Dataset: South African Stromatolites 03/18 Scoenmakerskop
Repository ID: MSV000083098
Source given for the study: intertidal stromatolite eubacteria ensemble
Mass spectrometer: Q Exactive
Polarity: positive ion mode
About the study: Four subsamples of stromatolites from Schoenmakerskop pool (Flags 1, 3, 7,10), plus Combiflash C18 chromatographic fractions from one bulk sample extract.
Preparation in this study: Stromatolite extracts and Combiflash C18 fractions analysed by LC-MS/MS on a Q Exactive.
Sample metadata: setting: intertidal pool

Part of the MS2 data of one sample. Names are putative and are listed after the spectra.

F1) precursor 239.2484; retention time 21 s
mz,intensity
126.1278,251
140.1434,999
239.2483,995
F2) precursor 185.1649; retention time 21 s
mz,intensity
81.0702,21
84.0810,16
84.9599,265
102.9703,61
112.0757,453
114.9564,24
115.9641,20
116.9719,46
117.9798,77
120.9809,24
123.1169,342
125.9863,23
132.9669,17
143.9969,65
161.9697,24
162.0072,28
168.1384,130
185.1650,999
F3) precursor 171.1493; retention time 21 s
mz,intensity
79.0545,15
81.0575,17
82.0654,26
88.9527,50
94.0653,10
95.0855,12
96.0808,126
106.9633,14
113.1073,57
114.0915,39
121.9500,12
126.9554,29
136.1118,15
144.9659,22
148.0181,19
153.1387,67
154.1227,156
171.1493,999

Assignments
F1 (239.2484): Ion C15H31N2+, likely [M+H]+ of C15H30N2; structure open. Estimated probability 0.92.
Peak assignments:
- m/z 126.1278 C8H16N+
- m/z 140.1434 C9H18N+
- m/z 239.2483 precursor
Structure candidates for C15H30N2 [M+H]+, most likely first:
- 1-methyl-4-[3-(1-methylpiperidin-4-yl)propyl]piperidine, CN1CCC(CCCC2CCN(C)CC2)CC1 6%
- CC1CCN(CCNCC2CCCC2)CC1C 4%
- 4-[2-(4-aminocyclohexyl)propan-2-yl]cyclohexan-1-amine, CC(C)(C1CCC(N)CC1)C1CCC(N)CC1 4%
- none of these 86%
F2 (185.1649): Ion formula C10H21N2O+; adduct and structure open.
Peak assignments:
- m/z 81.0702 C6H9+
- m/z 112.0757 C6H10NO+
- m/z 123.1169 C9H15+
- m/z 168.1384 C10H18NO+
- m/z 185.1650 precursor
F3 (171.1493): Ion C9H19N2O+, likely [M+H]+ of C9H18N2O; structure open.
Peak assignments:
- m/z 79.0545 C6H7+
- m/z 82.0654 C5H8N+
- m/z 94.0653 C6H8N+
- m/z 95.0855 C7H11+
- m/z 96.0808 C6H10N+
- m/z 113.1073 C6H13N2+
- m/z 114.0915 C6H12NO+
- m/z 136.1118 C9H14N+
- m/z 153.1387 C9H17N2+
- m/z 154.1227 C9H16NO+
- m/z 171.1493 precursor
